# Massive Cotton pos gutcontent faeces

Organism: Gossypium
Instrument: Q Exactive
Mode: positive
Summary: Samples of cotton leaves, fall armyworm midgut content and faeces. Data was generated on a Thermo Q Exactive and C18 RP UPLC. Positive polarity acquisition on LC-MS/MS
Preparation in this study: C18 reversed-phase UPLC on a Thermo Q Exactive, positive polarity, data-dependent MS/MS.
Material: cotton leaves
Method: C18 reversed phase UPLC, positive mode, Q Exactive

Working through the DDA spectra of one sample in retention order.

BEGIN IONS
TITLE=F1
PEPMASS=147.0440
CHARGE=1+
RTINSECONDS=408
147.044 100 C9H7O2+ (precursor)
119.049 80 C8H7O+ (loss of CO)
124.015 32
123.965 31
91.055 16 C7H7+ (loss of C2O2)
105.954 5
64.928 4
142.025 2
63.950 2
139.823 2
105.857 2
67.023 2
END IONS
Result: The ion is C9H7O2+.

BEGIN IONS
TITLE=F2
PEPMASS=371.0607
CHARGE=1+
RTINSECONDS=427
179.034 100 C9H7O4+
123.044 30 C7H7O2+
161.023 14 C9H5O3+
325.055 7
133.029 7 C8H5O2+
245.044 5 C13H9O5+
307.045 5 C14H11O8+ (loss of CH2O2 + H2O)
151.039 5 C8H7O3+
101.024 4 C4H5O3+
233.045 4 C12H9O5+
113.024 4 C5H5O3+
371.061 4 C15H15O11+ (precursor)
261.039 4
279.051 4
END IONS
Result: The ion is C15H15O11+.

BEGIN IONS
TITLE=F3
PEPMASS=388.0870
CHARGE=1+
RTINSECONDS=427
179.034 100 C9H7O4+
123.044 57 C7H7O2+
133.029 32 C8H5O2+
161.023 22 C9H5O3+
101.024 8 C4H5O3+
355.276 7
151.039 6 C8H7O3+
83.951 6
253.210 6
343.766 6
206.215 6
161.013 6
217.105 5
353.052 5 C15H13O10+ (loss of H2O + NH3)
END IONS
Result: The ion is C15H18NO11+.

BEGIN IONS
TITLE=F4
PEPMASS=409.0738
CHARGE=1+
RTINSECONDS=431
233.027 100 C6H10NaO8+
177.055 79 C10H9O3+
199.037 63 C10H8NaO3+
409.074 59 C16H18NaO11+ (precursor)
145.029 22 C9H5O2+
216.855 9
216.843 9
391.064 8 C16H16NaO10+ (loss of H2O)
375.778 7
218.997 6
274.295 6
226.223 6
81.903 6
187.150 6
END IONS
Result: [M+Na]+ of C16H18O11: O-Feruloylgalactaric acid, COc1cc(C=CC(=O)OC(C(=O)O)C(O)C(O)C(O)C(=O)O)ccc1O, or an isomer much like it.
Chance of each structure for C16H18O11 [M+Na]+: O-Feruloylgalactaric acid, COc1cc(C=CC(=O)OC(C(=O)O)C(O)C(O)C(O)C(=O)O)ccc1O, p=41% | other, p=59%

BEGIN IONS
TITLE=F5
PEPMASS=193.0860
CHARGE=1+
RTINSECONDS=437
161.060 100 C10H9O2+ (loss of CH4O)
133.065 40 C9H9O+ (loss of C2H4O2)
105.070 20 C8H9+ (loss of C3H4O3)
193.087 13 C11H13O3+ (precursor)
107.960 10
129.021 6
115.055 4 C9H7+ (loss of C2H6O3)
151.950 4
143.060 4
128.019 3
97.054 2
169.960 2
94.008 2
59.050 2
END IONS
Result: The ion is C11H13O3+. Likely class: Phenols.

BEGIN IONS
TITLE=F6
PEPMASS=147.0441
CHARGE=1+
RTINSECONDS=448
147.044 100 C9H7O2+ (precursor)
119.049 88 C8H7O+ (loss of CO)
91.055 17 C7H7+ (loss of C2O2)
124.015 14
123.965 9
105.954 1
142.026 1
END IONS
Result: The ion is C9H7O2+.

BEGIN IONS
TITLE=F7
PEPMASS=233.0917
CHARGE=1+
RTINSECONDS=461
191.082 100 C10H11N2O2+ (loss of C2H2O)
174.055 53 C10H8NO2+ (loss of C2H5NO)
233.092 47 C12H13N2O3+ (precursor)
173.071 14 C10H9N2O+ (loss of C2H4O2)
194.941 9
146.060 8 C9H8NO+ (loss of C3H5NO2)
164.070 7 C9H10NO2+ (loss of C3H3NO)
190.074 6
212.951 4
216.066 4 C12H10NO3+ (loss of NH3)
162.055 4
192.066 3
145.077 3
209.951 3
END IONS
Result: The ion is C12H13N2O3+.

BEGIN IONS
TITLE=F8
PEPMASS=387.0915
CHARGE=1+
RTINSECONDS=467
177.055 100 C10H9O3+
145.029 25 C9H5O2+
163.039 10 C9H7O3+
217.091 9
251.986 5
328.968 5
89.022 5
130.987 5
53.898 4
70.939 4
END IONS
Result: Likely formula C16H18O11 ([M+H]+, ion C16H19O11+).
Chance of each structure for C16H18O11 [M+H]+: O-Feruloylgalactaric acid, COc1cc(C=CC(=O)OC(C(=O)O)C(O)C(O)C(O)C(=O)O)ccc1O, p=26% | other, p=74%

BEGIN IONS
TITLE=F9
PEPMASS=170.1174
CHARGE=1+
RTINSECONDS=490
170.118 100 C9H16NO2+ (precursor)
97.102 88 C7H13+ (loss of C2H3NO2)
125.096 84 C8H13O+ (loss of CH3NO)
107.086 83 C8H11+ (loss of CH5NO2)
146.982 80
128.971 74
124.112 66 C8H14N+ (loss of CH2O2)
83.086 63 C6H11+ (loss of C3H5NO2)
135.081 52 C9H11O+ (loss of H2O + NH3)
142.123 42 C8H16NO+ (loss of CO)
55.055 27 C4H7+
152.107 24 C9H14NO+ (loss of H2O)
113.964 24
67.055 24 C5H7+
END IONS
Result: The ion is C9H16NO2+.

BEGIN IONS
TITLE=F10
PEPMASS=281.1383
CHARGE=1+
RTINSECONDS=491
189.091 100 C12H13O2+ (loss of C3H8O3)
171.081 46 C12H11O+
257.967 18
263.127 15
245.117 14 C15H17O3+ (loss of 2 H2O)
216.950 13
234.951 13
217.123 10 C14H17O2+ (loss of CH2O2 + H2O)
219.077 9
250.037 6
234.963 6
143.086 6 C11H11+
176.957 5
170.808 5
END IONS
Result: The ion is C15H21O5+. This ion alone may not settle the call.

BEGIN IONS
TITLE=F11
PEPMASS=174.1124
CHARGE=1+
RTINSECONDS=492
86.097 100 C5H12N+ (loss of C3H4O3)
132.102 36 C6H14NO2+ (loss of C2H2O)
148.977 35
128.107 31 C7H14NO+ (loss of CH2O2)
130.967 27
150.973 14
151.018 11
150.014 9
122.020 5
89.941 5
133.007 4
132.004 3
171.993 2
123.023 2
END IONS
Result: Likely formula C8H15NO3 ([M+H]+, ion C8H16NO3+).
Chance of each structure for C8H15NO3 [M+H]+: N-acetyl-l-leucine, CC(=O)NC(CC(C)C)C(=O)O, p=36% | N-Acetyl-allo-isoleucine, CCC(C)C(NC(C)=O)C(=O)O, p=12% | N-acetyl-d-norleucine, CCCCC(NC(C)=O)C(=O)O, p=6% | other, p=46%

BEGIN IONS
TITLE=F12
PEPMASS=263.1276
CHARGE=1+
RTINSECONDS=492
189.091 100 C12H13O2+ (loss of C3H6O2)
171.081 72 C12H11O+ (loss of C3H8O3)
263.128 15 C15H19O4+ (precursor)
217.123 15 C14H17O2+ (loss of CH2O2)
143.086 12 C11H11+
245.117 11 C15H17O3+ (loss of H2O)
199.112 6 C14H15O+ (loss of CH2O2 + H2O)
175.075 4
207.102 3
171.117 3
227.107 3
187.076 2
221.931 2
128.062 2
END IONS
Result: The ion is C15H19O4+.

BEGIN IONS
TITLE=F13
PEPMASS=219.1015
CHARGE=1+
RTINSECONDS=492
219.102 100 C13H15O3+ (precursor)
189.091 69 C12H13O2+ (loss of CH2O)
201.091 27 C13H13O2+ (loss of H2O)
174.068 18 C11H10O2+•
159.081 13 C11H11O+ (loss of C2H4O2)
177.975 12
131.086 10 C10H11+ (loss of C3H4O3)
201.164 10
157.065 8 C11H9O+ (loss of C2H6O2)
159.117 8
169.065 7 C12H9O+ (loss of CH6O2)
176.972 7
141.070 6 C11H9+ (loss of C2H6O3)
186.068 6
END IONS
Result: The ion is C13H15O3+.

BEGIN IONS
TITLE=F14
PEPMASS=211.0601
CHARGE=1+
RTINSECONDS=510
211.060 100 C10H11O5+ (precursor)
75.045 52 C3H7O2+
137.023 51 C7H5O3+ (loss of C3H6O2)
183.065 28 C9H11O4+ (loss of CO)
194.064 5
151.039 3 C8H7O3+ (loss of C2H4O2)
168.042 2
72.045 2
124.052 2
179.034 1
186.965 1
113.964 1
146.030 1
193.158 1
END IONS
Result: Tentative composition C10H11O5+.

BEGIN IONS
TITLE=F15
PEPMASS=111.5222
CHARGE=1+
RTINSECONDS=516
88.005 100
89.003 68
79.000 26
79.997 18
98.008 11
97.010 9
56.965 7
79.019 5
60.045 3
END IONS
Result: Unknown.

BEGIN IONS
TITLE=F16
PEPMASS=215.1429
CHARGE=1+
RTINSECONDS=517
143.086 100 C11H11+ (loss of C4H8O)
173.096 94 C12H13O+ (loss of C3H6)
215.143 47 C15H19O+ (precursor)
187.148 44 C14H19+ (loss of CO)
172.088 36 C12H12O+•
159.081 26 C11H11O+ (loss of C4H8)
197.132 25 C15H17+ (loss of H2O)
145.101 18 C11H13+ (loss of C4H6O)
155.086 15 C12H11+ (loss of C3H8O)
157.101 9 C12H13+ (loss of C3H6O)
182.110 6
142.078 6
73.065 5 C4H9O+
132.903 5
END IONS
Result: The ion is C15H19O+.

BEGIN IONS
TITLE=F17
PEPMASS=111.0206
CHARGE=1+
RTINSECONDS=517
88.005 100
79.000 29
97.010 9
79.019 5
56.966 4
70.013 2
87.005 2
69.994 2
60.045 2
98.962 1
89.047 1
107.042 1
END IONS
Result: No confident match or formula.

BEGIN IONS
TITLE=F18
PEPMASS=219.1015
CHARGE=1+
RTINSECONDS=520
219.102 100 C13H15O3+ (precursor)
189.091 67 C12H13O2+ (loss of CH2O)
201.091 30 C13H13O2+ (loss of H2O)
174.068 20 C11H10O2+•
159.081 16 C11H11O+ (loss of C2H4O2)
177.975 11
131.086 10 C10H11+ (loss of C3H4O3)
157.065 10 C11H9O+ (loss of C2H6O2)
169.065 7 C12H9O+ (loss of CH6O2)
175.076 7 C11H11O2+ (loss of C2H4O)
176.972 6
186.068 6
141.070 6 C11H9+ (loss of C2H6O3)
191.107 5 C12H15O2+ (loss of CO)
END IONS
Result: The ion is C13H15O3+.

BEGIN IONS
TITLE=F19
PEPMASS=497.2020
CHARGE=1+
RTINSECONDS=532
191.107 100 C12H15O2+
177.091 47 C11H13O2+
231.138 39 C15H19O2+
249.149 34 C15H21O3+
85.029 14 C4H5O2+
173.096 11 C12H13O+
189.091 9 C12H13O2+
127.039 8 C6H7O3+
213.127 7 C15H17O+
69.034 6 C4H5O+
171.081 6 C12H11O+
175.075 6 C11H11O2+
159.081 6 C11H11O+
159.029 5 C6H7O5+
END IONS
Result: The ion is C24H33O11+.

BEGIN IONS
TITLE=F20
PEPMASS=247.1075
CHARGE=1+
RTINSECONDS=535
188.071 100 C11H10NO2+ (loss of C2H5NO)
201.102 71 C12H13N2O+ (loss of CH2O2)
159.092 67 C10H11N2+ tryptophan immonium
205.097 23 C11H13N2O2+ (loss of C2H2O)
130.065 22 C9H8N+ indolylmethyl (quinolinium)
187.087 13 C11H11N2O+ (loss of C2H4O2)
146.060 13 C9H8NO+
229.098 10 C13H13N2O2+ (loss of H2O)
170.060 6 C11H8NO+ (loss of C2H7NO2)
247.108 6 C13H15N2O3+ (precursor)
184.076 4 C12H10NO+ (loss of CH5NO2)
132.081 4 C9H10N+
211.086 4
223.919 3
END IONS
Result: Neutral formula C13H14N2O3 ([M+H]+); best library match N-Acetyltryptophan, SMILES c12ccccc1[nH]cc2CC(N=C(C)O)C(=O)O. No standard was run, so an isomer is possible.

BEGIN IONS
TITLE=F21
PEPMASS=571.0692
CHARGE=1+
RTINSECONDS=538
323.016 100 C15H8NaO7+
271.043 60 C9H12NaO8+
303.050 34 C15H11O7+
304.053 15
571.069 13 C24H20NaO15+ (precursor)
377.018 12
378.021 10
360.012 4
227.053 4 C8H12NaO6+
215.773 4
215.783 4
167.031 4
359.007 4
305.055 3
END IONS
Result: Likely formula C24H20O15 ([M+Na]+, ion C24H20NaO15+).

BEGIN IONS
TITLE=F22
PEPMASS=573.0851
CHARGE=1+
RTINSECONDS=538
573.085 100 C24H22NaO15+ (precursor)
325.032 26 C15H10NaO7+
529.096 17 C23H22NaO13+ (loss of CO2)
324.024 15 C15H9NaO7+•
271.042 13 C9H12NaO8+
487.085 8 C21H20NaO12+ (loss of C3H2O3)
227.053 5 C8H12NaO6+
361.040 4 C11H14NaO12+
167.032 2 C6H8NaO4+
185.042 2 C6H10NaO5+
385.040 2
439.052 2 C18H15O13+
403.052 2 C15H15O13+
451.052 1 C19H15O13+
END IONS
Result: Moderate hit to Quercetin 3-O-malonylglucoside, O=C(O)CC(=O)OCC1OC(Oc2c(-c3ccc(O)c(O)c3)oc3cc(O)cc(O)c3c2=O)C(O)C(O)C1O; C24H22O15 as [M+Na]+. The formula is firmer than the structure.

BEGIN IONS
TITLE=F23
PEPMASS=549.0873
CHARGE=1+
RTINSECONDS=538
301.034 100 C15H9O7+
273.039 46 C14H9O6+
245.045 13 C13H9O5+
85.029 11 C4H5O2+
127.039 10 C6H7O3+
303.050 7 C15H11O7+
145.050 6 C6H9O4+
109.029 6 C6H5O2+
343.044 6
159.029 5 C6H7O5+
69.034 4 C4H5O+
97.029 4 C5H5O2+
319.045 4
105.018 3
END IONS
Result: The ion is C24H21O15+.

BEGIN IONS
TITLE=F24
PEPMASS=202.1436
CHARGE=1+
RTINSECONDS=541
184.133 100 C10H18NO2+ (loss of H2O)
128.951 50
121.101 22 C9H13+ (loss of CH7NO3)
139.112 19 C9H15O+ (loss of CH5NO2)
158.962 16
138.128 15 C9H16N+ (loss of CH2O2 + H2O)
146.962 14
156.139 12 C9H18NO+ (loss of CH2O2)
166.123 11 C10H16NO+ (loss of 2 H2O)
149.097 10 C10H13O+ (loss of 2 H2O + NH3)
88.969 6
130.949 6
81.071 5 C6H9+
114.972 5
END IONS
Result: Likely formula C10H19NO3 ([M+H]+, ion C10H20NO3+).
Chance of each structure for C10H19NO3 [M+H]+: 10-amino-10-oxodecanoic acid, NC(=O)CCCCCCCCC(=O)O, p=46% | other, p=54%

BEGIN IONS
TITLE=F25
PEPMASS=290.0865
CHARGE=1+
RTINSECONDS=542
84.045 100 C4H6NO+
290.087 40 C11H16NO8+ (precursor)
126.055 31 C6H8NO2+
103.040 17 C4H7O3+
129.019 12 C5H5O4+
189.039 10 C7H9O6+
85.029 10 C4H5O2+
147.029 9 C5H7O5+
272.077 6 C11H14NO7+ (loss of H2O)
171.029 6 C7H7O5+
105.019 5 C3H5O4+
186.077 5 C8H12NO4+
248.933 5
215.054 4
END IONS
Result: The ion is C11H16NO8+.

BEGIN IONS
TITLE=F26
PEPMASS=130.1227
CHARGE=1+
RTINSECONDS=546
130.123 100 C7H16NO+ (precursor)
60.045 43 C2H6NO+ (loss of C5H10)
97.008 30
78.998 10
120.024 8
71.086 7 C5H11+ (loss of C2H5NO)
108.023 3
85.007 3
126.972 3
102.013 3
88.113 2 C5H14N+ (loss of C2H2O)
76.002 2
87.016 2
74.097 2 C4H12N+ (loss of C3H4O)
END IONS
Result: Likely formula C7H15NO ([M+H]+, ion C7H16NO+).
Chance of each structure for C7H15NO [M+H]+: N-pentylacetamide, CCCCCNC(C)=O, p=21% | other, p=79%

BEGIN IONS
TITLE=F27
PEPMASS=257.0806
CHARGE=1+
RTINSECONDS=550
257.081 100 C15H13O4+ (precursor)
242.057 68 C14H10O4+•
239.070 25 C15H11O3+ (loss of H2O)
215.070 16 C13H11O3+ (loss of C2H2O)
229.086 11 C14H13O3+ (loss of CO)
233.900 9
213.055 5 C13H9O3+ (loss of C2H4O)
240.078 4
201.091 4 C13H13O2+ (loss of C2O2)
233.876 4
205.881 4
223.892 4
241.050 3 C14H9O4+ (loss of CH4)
211.075 3
END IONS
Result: Likely formula C15H12O4 ([M+H]+, ion C15H13O4+).

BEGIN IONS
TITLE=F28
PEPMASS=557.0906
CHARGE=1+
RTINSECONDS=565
557.091 100 C24H22NaO14+ (precursor)
309.037 27 C15H10NaO6+
513.101 16 C23H22NaO12+ (loss of CO2)
308.029 16 C15H9NaO6+•
471.090 12 C21H20NaO11+ (loss of C3H2O3)
271.041 9
215.746 7
227.053 4 C8H12NaO6+
457.858 3
185.042 2 C6H10NaO5+
490.226 2
489.670 2
546.002 2
191.247 2
END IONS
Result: Likely formula C24H22O14 ([M+Na]+, ion C24H22NaO14+). Likely class: Flavonoids.
Chance of each structure for C24H22O14 [M+Na]+: UNII-Y21Y84KXUM, O=C(O)CC(=O)OCC1OC(Oc2c(-c3ccc(O)cc3)oc3cc(O)cc(O)c3c2=O)C(O)C(O)C1O, p=49% | O=C(O)CC(=O)OC1C(O)C(CO)OC(Oc2c(-c3ccc(O)cc3)oc3cc(O)cc(O)c3c2=O)C1O, p=13% | O=C(O)CC(=O)OC1C(CO)OC(Oc2c(-c3ccc(O)cc3)oc3cc(O)cc(O)c3c2=O)C(O)C1O, p=11% | other, p=27%

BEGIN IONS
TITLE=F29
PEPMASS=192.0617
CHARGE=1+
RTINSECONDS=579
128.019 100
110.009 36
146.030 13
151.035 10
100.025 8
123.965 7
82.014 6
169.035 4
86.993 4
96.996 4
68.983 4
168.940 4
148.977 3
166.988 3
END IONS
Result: Unassigned.

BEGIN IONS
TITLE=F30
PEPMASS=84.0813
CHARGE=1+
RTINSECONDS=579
56.050 100 C3H6N+ (loss of C2H4)
84.081 49 C5H10N+ (precursor)
72.898 12
END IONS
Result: The ion is C5H10N+.

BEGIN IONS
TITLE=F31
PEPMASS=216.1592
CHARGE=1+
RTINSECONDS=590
198.149 100 C11H20NO2+ (loss of H2O)
133.931 28
174.976 24
151.941 22
135.117 19 C10H15+ (loss of CH7NO3)
152.144 14 C10H18N+ (loss of CH2O2 + H2O)
153.128 14 C10H17O+ (loss of CH5NO2)
170.154 9 C10H20NO+ (loss of CH2O2)
180.138 8 C11H18NO+ (loss of 2 H2O)
192.987 7
174.956 7
126.956 5
69.071 5 C5H9+
107.086 4 C8H11+
END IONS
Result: Likely formula C11H21NO3 ([M+H]+, ion C11H22NO3+).
Chance of each structure for C11H21NO3 [M+H]+: 11-amino-11-oxoundecanoic acid, NC(=O)CCCCCCCCCC(=O)O (in silico), p=12% | other, p=88%

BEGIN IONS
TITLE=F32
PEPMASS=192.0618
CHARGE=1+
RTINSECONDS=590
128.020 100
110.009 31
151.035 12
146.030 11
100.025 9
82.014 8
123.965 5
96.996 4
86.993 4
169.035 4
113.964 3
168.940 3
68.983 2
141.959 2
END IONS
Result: No confident match or formula.

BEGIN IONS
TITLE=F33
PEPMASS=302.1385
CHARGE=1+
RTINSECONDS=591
302.139 100 C17H20NO4+ (precursor)
287.115 32 C16H17NO4+•
272.092 10 C15H14NO4+ (loss of C2H6)
259.084 6 C14H13NO4+•
244.061 1 C13H10NO4+ (loss of C4H10)
254.081 1 C15H12NO3+ (loss of C2H8O)
270.113 1
258.076 1
269.105 1
END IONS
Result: Likely formula C17H19NO4 ([M+H]+, ion C17H20NO4+).
